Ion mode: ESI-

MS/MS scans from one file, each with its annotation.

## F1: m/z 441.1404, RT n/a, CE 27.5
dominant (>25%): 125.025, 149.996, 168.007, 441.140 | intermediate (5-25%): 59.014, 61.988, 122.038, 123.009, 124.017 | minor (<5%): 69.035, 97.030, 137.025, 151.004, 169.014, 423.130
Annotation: Composition C20H25O11-; not identified further.
Assigned peaks: 59.014: C2H3O2-; 69.035: C4H5O-; 97.030: C5H5O2-; 122.038: C7H6O2-•; 124.017: C6H4O3-•; 125.025: C6H5O3-; 137.025: C7H5O3-; 168.007: C7H4O5-•; 169.014: C7H5O5-; 423.130: C20H23O10- (H2O lost); 441.140: C20H25O11- precursor

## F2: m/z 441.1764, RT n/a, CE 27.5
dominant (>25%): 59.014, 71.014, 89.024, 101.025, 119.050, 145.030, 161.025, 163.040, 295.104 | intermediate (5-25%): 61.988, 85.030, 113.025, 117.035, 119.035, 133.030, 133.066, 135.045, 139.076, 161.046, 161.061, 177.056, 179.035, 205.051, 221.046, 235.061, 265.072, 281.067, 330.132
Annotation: Composition C21H29O10-; not identified further.
Assigned peaks: 59.014: C2H3O2-; 71.014: C3H3O2-; 85.030: C4H5O2-; 89.024: C3H5O3-; 101.025: C4H5O3-; 113.025: C5H5O3-; 117.035: C8H5O-; 119.035: C4H7O4-; 119.050: C8H7O-; 133.030: C8H5O2-; 133.066: C9H9O-; 135.045: C8H7O2-; 139.076: C8H11O2-; 145.030: C9H5O2-; 161.025: C9H5O3-; 161.046: C6H9O5-; 161.061: C10H9O2-; 163.040: C9H7O3-; 177.056: C10H9O3-; 179.035: C9H7O4-; 205.051: C11H9O4-; 221.046: C11H9O5-; 235.061: C12H11O5-; 265.072: C13H13O6-; 281.067: C13H13O7-; 295.104: C11H19O9-; 330.132: C15H22O8-•

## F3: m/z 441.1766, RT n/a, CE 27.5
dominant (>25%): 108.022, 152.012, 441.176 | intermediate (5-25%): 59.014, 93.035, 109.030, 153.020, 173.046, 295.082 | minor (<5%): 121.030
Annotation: Ion C21H29O10-; neutral C21H30O10, RDBE 7; structure open.
Assigned peaks: 59.014: C2H3O2-; 93.035: C6H5O-; 108.022: C6H4O2-•; 109.030: C6H5O2-; 121.030: C7H5O2-; 152.012: C7H4O4-•; 153.020: C7H5O4-; 173.046: C7H9O5-; 295.082: C14H15O7-; 441.176: C21H29O10- precursor

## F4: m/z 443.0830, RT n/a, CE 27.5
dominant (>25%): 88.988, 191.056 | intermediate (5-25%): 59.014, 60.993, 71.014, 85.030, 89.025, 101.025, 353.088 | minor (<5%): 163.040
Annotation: Tentative composition C18H19O13-.
Assigned peaks: 59.014: C2H3O2-; 60.993: CHO3-; 71.014: C3H3O2-; 85.030: C4H5O2-; 88.988: C2HO4-; 89.025: C3H5O3-; 101.025: C4H5O3-; 163.040: C9H7O3-; 191.056: C7H11O6-; 353.088: C16H17O9- (C2H2O4 lost)

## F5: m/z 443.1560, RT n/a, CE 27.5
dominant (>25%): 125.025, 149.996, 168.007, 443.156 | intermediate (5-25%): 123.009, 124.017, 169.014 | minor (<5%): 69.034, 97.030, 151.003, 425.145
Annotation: Likely formula C20H28O11 ([M-H]-, ion C20H27O11-).
Assigned peaks: 69.034: C4H5O-; 97.030: C5H5O2-; 124.017: C6H4O3-•; 125.025: C6H5O3-; 168.007: C7H4O5-•; 169.014: C7H5O5-; 425.145: C20H25O10- (H2O lost); 443.156: C20H27O11- precursor

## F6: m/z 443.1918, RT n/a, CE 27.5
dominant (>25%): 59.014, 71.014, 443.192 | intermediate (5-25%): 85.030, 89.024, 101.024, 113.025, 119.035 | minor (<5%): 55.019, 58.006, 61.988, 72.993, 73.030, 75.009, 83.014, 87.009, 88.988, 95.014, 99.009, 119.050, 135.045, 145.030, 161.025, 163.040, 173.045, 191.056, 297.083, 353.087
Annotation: Likely formula C21H32O10 ([M-H]-, ion C21H31O10-). Class: Prenol lipids.
Structure candidates for C21H32O10 [M-H]-, most likely first: dihydrophaseic acid 4-O-glucoside, CC(C=CC1(O)C2(C)COC1(C)CC(OC1OC(CO)C(O)C(O)C1O)C2)=CC(=O)O: 0.16; other: 0.84
Assigned peaks: 55.019: C3H3O-; 59.014: C2H3O2-; 71.014: C3H3O2-; 72.993: C2HO3-; 73.030: C3H5O2-; 75.009: C2H3O3-; 83.014: C4H3O2-; 85.030: C4H5O2-; 87.009: C3H3O3-; 88.988: C2HO4-; 89.024: C3H5O3-; 95.014: C5H3O2-; 99.009: C4H3O3-; 101.024: C4H5O3-; 113.025: C5H5O3-; 119.035: C4H7O4-; 119.050: C8H7O-; 135.045: C8H7O2-; 145.030: C9H5O2-; 161.025: C9H5O3-; 163.040: C9H7O3-; 173.045: C7H9O5-; 191.056: C7H11O6-; 297.083: C10H17O10-; 443.192: C21H31O10- precursor

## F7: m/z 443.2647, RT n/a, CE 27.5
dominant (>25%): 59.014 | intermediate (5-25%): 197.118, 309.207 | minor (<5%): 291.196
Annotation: Composition C23H39O8-; not identified further.
Assigned peaks: 59.014: C2H3O2-; 197.118: C11H17O3-; 291.196: C18H27O3-; 309.207: C18H29O4-

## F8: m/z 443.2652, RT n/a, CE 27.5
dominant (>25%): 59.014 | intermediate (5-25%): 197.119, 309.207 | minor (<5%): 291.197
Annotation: Composition C23H39O8-; not identified further.
Assigned peaks: 59.014: C2H3O2-; 197.119: C11H17O3-; 291.197: C18H27O3-; 309.207: C18H29O4-

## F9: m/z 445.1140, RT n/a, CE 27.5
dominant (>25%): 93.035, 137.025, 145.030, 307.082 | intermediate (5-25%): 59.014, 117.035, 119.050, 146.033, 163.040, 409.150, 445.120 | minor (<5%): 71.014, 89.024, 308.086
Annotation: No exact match. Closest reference: 2-({6-O-[(2E)-3-(4-Hydroxyphenyl)-2-propenoyl]-beta-D-glucopyranosyl}oxy)-3-phenylacrylic acid, O=C(C=Cc1ccc(O)cc1)OCC1OC(OC(=Cc2ccccc2)C(=O)O)C(O)C(O)C1O ([M-H]- 471.1297), shifted by -26.0157 (-C2H2). (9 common, 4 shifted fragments) So [M-H]- of C22H22O10. Suggests C2H2 fewer. The link is tentative.
Assigned peaks: 59.014: C2H3O2-; 71.014: C3H3O2-; 93.035: C6H5O-; 117.035: C8H5O-; 119.050: C8H7O-; 137.025: C7H5O3-; 145.030: C9H5O2-; 163.040: C9H7O3-; 307.082: C15H15O7-

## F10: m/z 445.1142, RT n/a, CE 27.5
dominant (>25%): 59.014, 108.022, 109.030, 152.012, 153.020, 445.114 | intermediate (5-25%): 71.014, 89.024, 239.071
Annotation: Likely formula C22H22O10 ([M-H]-, ion C22H21O10-). Class: Organooxygen compounds.
Assigned peaks: 59.014: C2H3O2-; 71.014: C3H3O2-; 89.024: C3H5O3-; 108.022: C6H4O2-•; 109.030: C6H5O2-; 152.012: C7H4O4-•; 153.020: C7H5O4-; 239.071: C15H11O3-; 445.114: C22H21O10- precursor

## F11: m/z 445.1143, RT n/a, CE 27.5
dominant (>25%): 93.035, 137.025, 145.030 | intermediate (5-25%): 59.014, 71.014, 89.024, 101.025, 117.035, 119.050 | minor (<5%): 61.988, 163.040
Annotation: Likely formula C22H22O10 ([M-H]-, ion C22H21O10-).
Assigned peaks: 59.014: C2H3O2-; 71.014: C3H3O2-; 89.024: C3H5O3-; 93.035: C6H5O-; 101.025: C4H5O3-; 117.035: C8H5O-; 119.050: C8H7O-; 137.025: C7H5O3-; 145.030: C9H5O2-; 163.040: C9H7O3-

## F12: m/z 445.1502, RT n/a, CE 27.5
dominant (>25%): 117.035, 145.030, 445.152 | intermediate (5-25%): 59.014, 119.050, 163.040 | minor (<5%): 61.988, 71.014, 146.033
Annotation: Likely formula C23H26O9 ([M-H]-, ion C23H25O9-). Class: Cinnamic acids and derivatives.
Structure candidates for C23H26O9 [M-H]-, most likely first: Eutigoside a, O=C(C=Cc1ccc(O)cc1)OCC1OC(OCCc2ccc(O)cc2)C(O)C(O)C1O: 0.08; Osmanthuside A, O=C(C=Cc1ccc(O)cc1)OC1C(CO)OC(OCCc2ccc(O)cc2)C(O)C1O: 0.08; other: 0.84
Assigned peaks: 59.014: C2H3O2-; 71.014: C3H3O2-; 117.035: C8H5O-; 119.050: C8H7O-; 145.030: C9H5O2-; 163.040: C9H7O3-; 445.152: C23H25O9- precursor

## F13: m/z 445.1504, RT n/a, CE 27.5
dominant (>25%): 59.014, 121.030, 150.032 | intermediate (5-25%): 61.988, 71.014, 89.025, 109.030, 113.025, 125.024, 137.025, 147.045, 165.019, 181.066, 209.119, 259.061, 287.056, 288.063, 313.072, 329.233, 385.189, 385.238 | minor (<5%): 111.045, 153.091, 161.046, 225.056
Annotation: Level 4: C23H25O9-.
Assigned peaks: 59.014: C2H3O2-; 71.014: C3H3O2-; 89.025: C3H5O3-; 109.030: C6H5O2-; 111.045: C6H7O2-; 113.025: C5H5O3-; 121.030: C7H5O2-; 125.024: C6H5O3-; 137.025: C7H5O3-; 147.045: C9H7O2-; 150.032: C8H6O3-•; 153.091: C9H13O2-; 161.046: C6H9O5-; 165.019: C8H5O4-; 181.066: C13H9O-; 209.119: C12H17O3-; 225.056: C14H9O3-; 259.061: C14H11O5-; 287.056: C15H11O6-; 313.072: C17H13O6-

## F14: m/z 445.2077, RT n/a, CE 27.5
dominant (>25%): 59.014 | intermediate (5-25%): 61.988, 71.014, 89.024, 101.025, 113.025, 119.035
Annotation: Likely formula C21H34O10 ([M-H]-, ion C21H33O10-).
Structure candidates, most likely first: CC(C=CC1(O)C(C)(C)CC(OC2OC(CO)C(O)C(O)C2O)CC1(C)O)=CC(=O)O as [M-H]-: 0.05; CC(=O)C=CC=C1C(C)(C)CC(OC2OC(CO)C(O)C(O)C2O)CC1(C)O as [M+HCOO]-: 0.04; CC(=CCC(COC1OC(CO)C(O)C(O)C1O)C(C)C(=O)O)CC1CC(C)C(=O)O1 as [M-H]-: 0.03; other: 0.88
Assigned peaks: 59.014: C2H3O2-; 71.014: C3H3O2-; 89.024: C3H5O3-; 101.025: C4H5O3-; 113.025: C5H5O3-; 119.035: C4H7O4-

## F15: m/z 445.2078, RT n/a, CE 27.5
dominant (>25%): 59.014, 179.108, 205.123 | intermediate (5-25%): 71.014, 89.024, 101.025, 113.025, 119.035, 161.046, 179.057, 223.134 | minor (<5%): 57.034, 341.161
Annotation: Level 3: related to the [M+HCOO]- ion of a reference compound, CC1=CC(=O)CC(C)(C)C1C=CC(CO)OC1OC(CO)C(O)C(O)C1O, with +CH2 (+14.0157 Da). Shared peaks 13, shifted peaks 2. That gives C20H32O8 ([M+HCOO]-). The formula is firmer than the structure.
Assigned peaks: 59.014: C2H3O2-; 71.014: C3H3O2-; 89.024: C3H5O3-; 101.025: C4H5O3-; 113.025: C5H5O3-; 119.035: C4H7O4-; 161.046: C6H9O5-; 179.057: C6H11O6-; 179.108: C11H15O2-; 205.123: C13H17O2-; 223.134: C13H19O3-

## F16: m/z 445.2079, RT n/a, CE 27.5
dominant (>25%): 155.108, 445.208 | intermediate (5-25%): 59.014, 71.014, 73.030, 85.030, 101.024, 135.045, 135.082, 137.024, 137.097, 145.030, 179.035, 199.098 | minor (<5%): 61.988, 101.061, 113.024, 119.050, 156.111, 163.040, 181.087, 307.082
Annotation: Likely formula C21H34O10 ([M-H]-, ion C21H33O10-).
Assigned peaks: 59.014: C2H3O2-; 71.014: C3H3O2-; 73.030: C3H5O2-; 85.030: C4H5O2-; 101.024: C4H5O3-; 101.061: C5H9O2-; 113.024: C5H5O3-; 119.050: C8H7O-; 135.045: C8H7O2-; 135.082: C9H11O-; 137.024: C7H5O3-; 137.097: C9H13O-; 145.030: C9H5O2-; 155.108: C9H15O2-; 163.040: C9H7O3-; 179.035: C9H7O4-; 181.087: C10H13O3-; 199.098: C10H15O4-; 445.208: C21H33O10- precursor

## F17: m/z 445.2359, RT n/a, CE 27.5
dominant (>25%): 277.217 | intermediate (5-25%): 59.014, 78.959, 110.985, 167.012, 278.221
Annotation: Likely formula C22H39O7P ([M-H]-, ion C22H38O7P-). Class: Glycerophospholipids.
Structure candidates for C22H39O7P [M-H]-, most likely first: CCC=CCC=CCC=CCCCCCCCC(=O)OCC(O)COP(=O)(O)OC (in silico): 0.13; CCC=CCC=CCC=CCCCCCCCC(=O)OC(CO)COP(=O)(O)OC (in silico): 0.04; other: 0.83
Assigned peaks: 59.014: C2H3O2-; 78.959: O3P-; 110.985: CH4O4P-; 167.012: C4H8O5P-; 277.217: C18H29O2-

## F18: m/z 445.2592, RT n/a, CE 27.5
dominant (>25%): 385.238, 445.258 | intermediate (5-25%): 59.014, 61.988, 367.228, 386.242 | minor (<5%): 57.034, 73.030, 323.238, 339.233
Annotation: Composition C26H37O6-; not identified further. Class: Steroids and steroid derivatives.
Assigned peaks: 57.034: C3H5O-; 59.014: C2H3O2-; 73.030: C3H5O2-; 323.238: C23H31O-; 339.233: C23H31O2-; 367.228: C24H31O3- (C2H6O3 lost); 385.238: C24H33O4- (C2H4O2 lost); 445.258: C26H37O6- precursor

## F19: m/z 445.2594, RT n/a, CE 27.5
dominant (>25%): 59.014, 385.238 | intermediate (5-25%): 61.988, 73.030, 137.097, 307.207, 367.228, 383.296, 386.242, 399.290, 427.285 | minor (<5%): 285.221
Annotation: Composition C26H37O6-; not identified further. Class: Steroids and steroid derivatives.
Assigned peaks: 59.014: C2H3O2-; 73.030: C3H5O2-; 137.097: C9H13O-; 307.207: C22H27O-; 367.228: C24H31O3- (C2H6O3 lost); 385.238: C24H33O4- (C2H4O2 lost)

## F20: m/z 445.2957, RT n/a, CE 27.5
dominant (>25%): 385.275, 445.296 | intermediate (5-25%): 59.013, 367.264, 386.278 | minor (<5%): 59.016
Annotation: Composition C27H41O5-; not identified further.
Assigned peaks: 59.013: C2H3O2-; 367.264: C25H35O2- (C2H6O3 lost); 385.275: C25H37O3- (C2H4O2 lost); 445.296: C27H41O5- precursor
